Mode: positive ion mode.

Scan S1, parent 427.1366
strong (>30%): 427.1377 [C21H24NaO8+ (precursor)]
medium (5-30%): 254.9081 232.0707 [C11H13NaO4+•] 230.0554 [C11H11NaO4+•] 139.0667 125.0962 [C8H13O+] 123.0439 [C7H7O2+] 89.0598 [C4H9O2+]
weak (<5%): 55.8961
What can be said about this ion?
C21H24NaO8+; most likely C21H24O8 as [M+Na]+. No structure assigned. tR 193 s.
Structure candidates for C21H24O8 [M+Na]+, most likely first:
0.13 COC(=O)C=Cc1ccc(OC(CO)C(O)c2ccc(O)c(OC)c2)c(OC)c1
0.08 armaosigenin, COc1cc(C(O)C(CO)Oc2c(OC)cc(C=CC=O)cc2OC)ccc1O
0.79 not listed

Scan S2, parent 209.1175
strong (>30%): 209.1173 [C12H17O3+ (precursor)] 163.1120 [C11H15O+ (CH2O2 lost)] 151.1120 [C10H15O+ (C2H2O2 lost)] 149.0599 [C9H9O2+ (C3H8O lost)] 125.0598 [C7H9O2+ (C5H8O lost)] 123.0805 [C8H11O+ (C4H6O2 lost)] 107.0856 [C8H11+] 95.0857 [C7H11+] 93.0701 [C7H9+] 69.0339 [C4H5O+]
Identity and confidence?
Ion formula C12H17O3+; adduct and structure open. tR 208 s.

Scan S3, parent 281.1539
strong (>30%): 281.1537 [C19H21O2+ (precursor)] 211.0756 [C14H11O2+ (C5H10 lost)]
medium (5-30%): 239.1068 [C16H15O2+ (C3H6 lost)] 225.0915 [C15H13O2+ (C4H8 lost)] 199.0756 [C13H11O2+ (C6H10 lost)] 197.0598 [C13H9O2+ (C6H12 lost)] 187.1118 [C13H15O+ (C6H6O lost)] 147.0806 [C10H11O+] 133.0649 [C9H9O+] 107.0493 [C7H7O+]
Annotation?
Ion formula C19H21O2+; adduct and structure open. tR 205 s.

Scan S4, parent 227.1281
strong (>30%): 227.1274 [C12H19O4+ (precursor)] 163.1118 [C11H15O+ (CH2O2 + H2O lost)] 125.0963 [C8H13O+]
medium (5-30%): 135.1171 [C10H15+ (C2H4O4 lost)] 109.1012 [C8H13+] 107.0855 [C8H11+] 97.1010 [C7H13+] 95.0857 [C7H11+] 93.0703 [C7H9+] 67.0547 [C5H7+]
Which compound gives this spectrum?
Ion formula C12H19O4+; adduct and structure open. tR 207 s.

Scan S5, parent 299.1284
strong (>30%): 299.1281 [C18H19O4+ (precursor)] 193.0644 [C14H9O+] 167.0859 [C13H11+]
medium (5-30%): 211.0759 [C14H11O2+ (C4H8O2 lost)] 183.0808 [C13H11O+] 166.0781 165.0700 [C13H9+] 152.0625 81.0703 [C6H9+]
Identity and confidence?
C18H19O4+; most likely C18H18O4 as [M+H]+. No structure assigned. tR 214 s.

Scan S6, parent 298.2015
strong (>30%): 298.2016 [C16H28NO4+ (precursor)]
medium (5-30%): 280.1908 [C16H26NO3+ (H2O lost)] 222.1495 [C13H20NO2+ (C3H8O2 lost)] 172.1333 [C9H18NO2+] 154.1228 [C9H16NO+] 140.1071 [C8H14NO+] 127.0754 [C7H11O2+] 126.0914 [C7H12NO+] 109.0649 [C7H9O+] 99.0807 [C6H11O+]
What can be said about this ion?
Ion formula C16H28NO4+; adduct and structure open. tR 212 s.

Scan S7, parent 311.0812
strong (>30%): 311.0811 [C12H15N4O4S+ (precursor)] 156.0770 [C6H10N3O2+] 156.0115 [C6H6NO2S+] 108.0444 [C6H6NO+]
medium (5-30%): 245.1035 [C12H13N4O2+ (H2O2S lost)] 218.0232 [C6H8N3O4S+ (C6H7N lost)] 92.0495 [C6H6N+]
weak (<5%): 236.0336 155.0690
Annotation?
[M+H]+ of Sulfadimethoxine (C12H14N4O4S); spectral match. COc1cc(NS(=O)(=O)c2ccc(N)cc2)nc(OC)n1 The isomer Sulfadoxine (COc1ncnc(NS(=O)(=O)c2ccc(N)cc2)c1OC) fits about as well. tR 194 s.

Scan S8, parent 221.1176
strong (>30%): 221.1174 [C13H17O3+ (precursor)] 145.0651 [C10H9O+ (C3H8O2 lost)] 135.0806 [C9H11O+ (C4H6O2 lost)] 133.0650 [C9H9O+ (C4H8O2 lost)] 89.0600 73.0288 [C3H5O2+] 59.0497 [C3H7O+]
medium (5-30%): 161.1328 135.0439 [C8H7O2+ (C5H10O lost)] 105.0700 [C8H9+]
Which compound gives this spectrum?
Ion formula C13H17O3+; adduct and structure open. tR 206 s.

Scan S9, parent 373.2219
strong (>30%): 175.0967 [C8H15O4+] 125.0962 [C8H13O+] 111.0806 [C7H11O+] 97.1013 [C7H13+] 83.0857 [C6H11+] 55.0548 [C4H7+]
medium (5-30%): 373.2255 [C19H33O7+ (precursor)] 189.1124 [C9H17O4+] 107.0856 [C8H11+] 69.0703 [C5H9+]
Annotation?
Best ion formula, uncertain: C19H33O7+. tR 218 s.

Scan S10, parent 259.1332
strong (>30%): 259.1333 [C16H19O3+ (precursor)] 117.0700 [C9H9+]
medium (5-30%): 241.1228 [C16H17O2+ (H2O lost)] 145.0650 [C10H9O+] 144.0571 [C10H8O+•] 135.0442 [C8H7O2+] 131.0856 [C10H11+] 131.0493 [C9H7O+] 129.0698 [C10H9+] 91.0543 [C7H7+]
Annotation?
Ion formula C16H19O3+; adduct and structure open. tR 217 s.

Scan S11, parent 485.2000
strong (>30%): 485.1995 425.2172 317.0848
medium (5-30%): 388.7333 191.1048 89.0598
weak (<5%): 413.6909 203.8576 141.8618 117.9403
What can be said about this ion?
Unassigned. tR 205 s.

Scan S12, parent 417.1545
strong (>30%): 191.0706 [C11H11O3+] 181.0497 [C9H9O4+] 167.0705 [C9H11O3+]
medium (5-30%): 233.0804 [C13H13O4+] 173.0602 [C11H9O2+] 163.0755 [C10H11O2+] 131.0495 [C9H7O+] 125.0965 [C8H13O+] 109.1015 [C8H13+] 83.0858 [C6H11+]
Identity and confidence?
Ion formula C22H25O8+; adduct and structure open. tR 214 s.

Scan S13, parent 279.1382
strong (>30%): 279.1380 [C19H19O2+ (precursor)] 223.0757 [C15H11O2+ (C4H8 lost)]
medium (5-30%): 261.1276 [C19H17O+ (H2O lost)] 251.1070 [C17H15O2+ (C2H4 lost)] 237.0913 [C16H13O2+ (C3H6 lost)] 233.0969 [C17H13O+ (C2H6O lost)] 225.0912 [C15H13O2+ (C4H6 lost)] 211.0755 [C14H11O2+ (C5H8 lost)] 199.0755 [C13H11O2+ (C6H8 lost)] 197.0599 [C13H9O2+ (C6H10 lost)]
Annotation?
Ion formula C19H19O2+; adduct and structure open. tR 187 s.

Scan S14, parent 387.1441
strong (>30%): 387.1396 [C21H23O7+ (precursor)] 369.1331 [C21H21O6+ (H2O lost)] 337.1070 [C20H17O5+ (CH6O2 lost)] 319.0974 [C20H15O4+ (CH8O3 lost)] 305.0809 [C19H13O4+ (C2H10O3 lost)] 291.1008 [C19H15O3+ (C2H8O4 lost)] 203.0700 [C12H11O3+] 191.0702 [C11H11O3+] 167.0703 [C9H11O3+]
medium (5-30%): 307.0971 [C19H15O4+ (C2H8O3 lost)]
Identity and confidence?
C21H23O7+; most likely C21H22O7 as [M+H]+. No structure assigned. tR 209 s.
Structure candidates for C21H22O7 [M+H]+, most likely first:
0.24 COc1cc(C2Oc3c(OC)cc(C=CC=O)cc3C2CO)cc(OC)c1O
0.04 COc1cc(C2c3cc4c(cc3C(O)C3COCC23)OCO4)cc(OC)c1O
0.72 not listed

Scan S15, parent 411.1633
strong (>30%): 411.1609 [C18H28NaO9+ (precursor)] 351.1423 [C16H24NaO7+ (C2H4O2 lost)] 291.1208 [C14H20NaO5+] 149.0962 [C10H13O+] 131.0855 [C10H11+]
medium (5-30%): 231.1005 125.0962 [C8H13O+] 107.0856 [C8H11+] 105.0699 [C8H9+] 95.0496 [C6H7O+]
Best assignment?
C18H28NaO9+; most likely C18H28O9 as [M+Na]+. No structure assigned. tR 216 s.

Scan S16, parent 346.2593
strong (>30%): 130.1228 60.0449
medium (5-30%): 346.2588 [C18H36NO5+ (precursor)] 328.2487 [C18H34NO4+ (H2O lost)] 211.1326 196.1334 184.1337 [C10H18NO2+] 173.1174 [C9H17O3+] 160.1337 [C8H18NO2+] 142.1227
What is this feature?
Best ion formula, uncertain: C18H36NO5+. Another ion of the same compound would help confirm this. tR 197 s.

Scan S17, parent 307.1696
strong (>30%): 307.1703 [C21H23O2+ (precursor)] 187.1119 [C13H15O+] 173.0963 [C12H13O+] 133.0649 [C9H9O+] 131.0493 [C9H7O+] 107.0493 [C7H7O+]
medium (5-30%): 213.1276 [C15H17O+ (C6H6O lost)] 159.0806 [C11H11O+] 147.0805 [C10H11O+] 121.0649 [C8H9O+]
What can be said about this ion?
Ion formula C21H23O2+; adduct and structure open. tR 202 s.

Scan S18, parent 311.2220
strong (>30%): 275.2006 [C18H27O2+ (2 H2O lost)] 193.1587 [C13H21O+] 189.1274 156.0770 155.1069 [C9H15O2+] 127.1119 [C8H15O+] 125.0963 [C8H13O+] 123.0806 [C8H11O+] 107.0856 [C8H11+] 71.0496 [C4H7O+]
Identity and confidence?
Ion formula C18H31O4+; adduct and structure open. tR 207 s.

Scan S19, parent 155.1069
strong (>30%): 109.1013 [C8H13+ (CH2O2 lost)] 95.0856 [C7H11+ (C2H4O2 lost)] 85.0286 [C4H5O2+ (C5H10 lost)] 71.0859 [C5H11+ (C4H4O2 lost)] 67.0547 [C5H7+ (C4H8O2 lost)]
medium (5-30%): 113.9638 99.0806 [C6H11O+ (C3H4O lost)] 93.0700 [C7H9+ (C2H6O2 lost)] 71.0495 [C4H7O+ (C5H8O lost)] 55.0548 [C4H7+]
Which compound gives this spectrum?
Ion formula C9H15O2+; adduct and structure open. tR 209 s.

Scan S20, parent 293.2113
strong (>30%): 293.2108 [C18H29O3+ (precursor)] 275.2007 [C18H27O2+ (H2O lost)] 127.1118 [C8H15O+] 125.0962 [C8H13O+] 125.0599 [C7H9O2+] 123.0805 [C8H11O+] 109.1013 [C8H13+] 107.0855 [C8H11+] 99.0442 [C5H7O2+] 71.0495 [C4H7O+]
What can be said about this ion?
Ion formula C18H29O3+; adduct and structure open. tR 192 s.

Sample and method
Source: Homo sapiens
Instrument: Q Exactive
Clinical group: Staphylococcus aureus device infection
Method: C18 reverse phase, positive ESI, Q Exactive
Time: day 9
Material: skin swab
Extract: ethanol-water (1:1)
Treatment: bacteriophage therapy with antibiotics
Dataset: Bacteriophage
Repository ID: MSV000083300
